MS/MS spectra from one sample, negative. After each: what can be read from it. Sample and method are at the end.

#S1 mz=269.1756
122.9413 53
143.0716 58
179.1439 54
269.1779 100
The ion is C15H25O4-. tR 28.9 min. Energy setting: 30.
Peak formulas, by exact mass: 269.1779 C15H25O4- precursor; 179.1439 C12H19O- (C3H6O3 lost); 143.0716 C7H11O3-

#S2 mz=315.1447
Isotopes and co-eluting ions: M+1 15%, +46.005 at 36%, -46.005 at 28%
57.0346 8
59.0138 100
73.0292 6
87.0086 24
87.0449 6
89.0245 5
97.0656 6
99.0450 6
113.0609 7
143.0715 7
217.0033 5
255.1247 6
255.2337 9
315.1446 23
Best ion formula, uncertain: C15H23O7-. tR 28.9 min. Energy setting: 30.
Peak formulas, by exact mass: 315.1446 C15H23O7- precursor; 255.1247 C13H19O5- (C2H4O2 lost); 143.0715 C7H11O3-; 113.0609 C6H9O2-; 99.0450 C5H7O2-; 97.0656 C6H9O-; 89.0245 C3H5O3-; 87.0449 C4H7O2-; 87.0086 C3H3O3-; 73.0292 C3H5O2-; 59.0138 C2H3O2-; 57.0346 C3H5O-

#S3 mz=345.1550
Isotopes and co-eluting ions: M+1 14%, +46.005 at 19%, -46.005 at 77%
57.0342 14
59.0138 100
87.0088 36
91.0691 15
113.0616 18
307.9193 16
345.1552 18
The ion is C16H25O8-. tR 28.9 min. Energy setting: 30.
Peak formulas, by exact mass: 345.1552 C16H25O8- precursor; 113.0616 C6H9O2-; 87.0088 C3H3O3-; 59.0138 C2H3O2-; 57.0342 C3H5O-

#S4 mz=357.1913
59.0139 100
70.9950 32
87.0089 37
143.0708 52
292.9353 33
The ion is C18H29O7-. tR 28.9 min. Energy setting: 30.
Peak formulas, by exact mass: 143.0708 C7H11O3-; 87.0089 C3H3O3-; 59.0139 C2H3O2-

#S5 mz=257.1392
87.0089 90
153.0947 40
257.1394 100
The ion is C13H21O5-. tR 28.9 min. Energy setting: 30.
Peak formulas, by exact mass: 257.1394 C13H21O5- precursor; 87.0089 C3H3O3-

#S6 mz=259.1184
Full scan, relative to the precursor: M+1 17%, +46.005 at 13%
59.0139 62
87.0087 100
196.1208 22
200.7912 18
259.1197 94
The ion is C12H19O6-. tR 28.9 min. Energy setting: 30.
Peak formulas, by exact mass: 259.1197 C12H19O6- precursor; 87.0087 C3H3O3-; 59.0139 C2H3O2-

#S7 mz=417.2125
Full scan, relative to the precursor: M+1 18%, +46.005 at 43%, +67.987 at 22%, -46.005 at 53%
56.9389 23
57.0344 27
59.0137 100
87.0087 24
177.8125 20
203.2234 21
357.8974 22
The ion is C20H33O9-. tR 28.9 min. Energy setting: 30.
Peak formulas, by exact mass: 87.0087 C3H3O3-; 59.0137 C2H3O2-; 57.0344 C3H5O-

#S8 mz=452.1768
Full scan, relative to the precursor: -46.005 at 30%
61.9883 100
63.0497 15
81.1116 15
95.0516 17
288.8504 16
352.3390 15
Not annotated. tR 28.9 min. Energy setting: 30.

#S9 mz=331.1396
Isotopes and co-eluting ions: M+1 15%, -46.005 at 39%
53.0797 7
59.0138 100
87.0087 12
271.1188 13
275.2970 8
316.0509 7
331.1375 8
The ion is C15H23O8-. tR 29.0 min. Energy setting: 30.
Peak formulas, by exact mass: 331.1375 C15H23O8- precursor; 271.1188 C13H19O6- (C2H4O2 lost); 87.0087 C3H3O3-; 59.0138 C2H3O2-

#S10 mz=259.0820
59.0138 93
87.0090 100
The ion is C11H15O7-. tR 29.0 min. Energy setting: 30.
Peak formulas, by exact mass: 87.0090 C3H3O3-; 59.0138 C2H3O2-

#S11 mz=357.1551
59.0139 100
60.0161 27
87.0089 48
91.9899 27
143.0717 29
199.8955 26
The ion is C17H25O8-. tR 29.0 min. Energy setting: 30.
Peak formulas, by exact mass: 143.0717 C7H11O3-; 87.0089 C3H3O3-; 59.0139 C2H3O2-

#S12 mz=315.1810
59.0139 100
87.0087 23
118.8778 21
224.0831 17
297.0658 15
The ion is C16H27O6-. tR 29.0 min. Energy setting: 30.
Peak formulas, by exact mass: 87.0087 C3H3O3-; 59.0139 C2H3O2-

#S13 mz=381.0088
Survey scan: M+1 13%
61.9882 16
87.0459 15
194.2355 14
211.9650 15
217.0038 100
No annotation. tR 29.0 min. Energy setting: 30.

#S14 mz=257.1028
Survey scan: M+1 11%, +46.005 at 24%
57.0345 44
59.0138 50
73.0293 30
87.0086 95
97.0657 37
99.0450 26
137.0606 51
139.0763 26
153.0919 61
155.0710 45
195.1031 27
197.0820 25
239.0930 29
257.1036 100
The ion is C12H17O6-. tR 29.0 min. Energy setting: 30.
Peak formulas, by exact mass: 257.1036 C12H17O6- precursor; 239.0930 C12H15O5- (H2O lost); 197.0820 C10H13O4- (C2H4O2 lost); 195.1031 C11H15O3- (CH2O3 lost); 155.0710 C8H11O3-; 153.0919 C9H13O2-; 139.0763 C8H11O2-; 137.0606 C8H9O2-; 99.0450 C5H7O2-; 97.0657 C6H9O-; 87.0086 C3H3O3-; 73.0293 C3H5O2-; 59.0138 C2H3O2-; 57.0345 C3H5O-

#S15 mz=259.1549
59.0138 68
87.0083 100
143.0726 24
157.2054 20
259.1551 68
The ion is C13H23O5-. tR 29.0 min. Energy setting: 30.
Peak formulas, by exact mass: 259.1551 C13H23O5- precursor; 87.0083 C3H3O3-; 59.0138 C2H3O2-

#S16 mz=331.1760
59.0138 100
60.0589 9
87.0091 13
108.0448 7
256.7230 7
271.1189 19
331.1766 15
The ion is C16H27O7-. tR 29.0 min. Energy setting: 30.
Peak formulas, by exact mass: 331.1766 C16H27O7- precursor; 271.1189 C13H19O6- (C3H8O lost); 87.0091 C3H3O3-; 59.0138 C2H3O2-

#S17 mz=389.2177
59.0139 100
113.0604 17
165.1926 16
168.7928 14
The ion is C19H33O8-. tR 29.0 min. Energy setting: 30.
Peak formulas, by exact mass: 113.0604 C6H9O2-; 59.0139 C2H3O2-

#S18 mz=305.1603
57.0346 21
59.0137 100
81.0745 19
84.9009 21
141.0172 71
The ion is C14H25O7-. This ion alone may not settle the call. tR 29.0 min. Energy setting: 30.
Peak formulas, by exact mass: 59.0137 C2H3O2-; 57.0346 C3H5O-

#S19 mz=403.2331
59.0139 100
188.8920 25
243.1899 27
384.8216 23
The ion is C20H35O8-. tR 29.0 min. Energy setting: 30.
Peak formulas, by exact mass: 59.0139 C2H3O2-

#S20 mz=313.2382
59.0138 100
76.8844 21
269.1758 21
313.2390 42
The ion is C18H33O4-. tR 29.0 min. Energy setting: 30.
Peak formulas, by exact mass: 313.2390 C18H33O4- precursor; 269.1758 C15H25O4- (C3H8 lost); 59.0138 C2H3O2-

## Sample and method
Source: Caenorhabditis elegans
Acquired on: Thermo Orbitrap ID-X Tribrid
Method: negative mode lipidomics, C18
Medium: NGM plates with OP50, 51 mM NaCl
Genotype: osm-8(dr170) mutant
Material: whole worms (day 1 adults)
Time: day 1 adult
Run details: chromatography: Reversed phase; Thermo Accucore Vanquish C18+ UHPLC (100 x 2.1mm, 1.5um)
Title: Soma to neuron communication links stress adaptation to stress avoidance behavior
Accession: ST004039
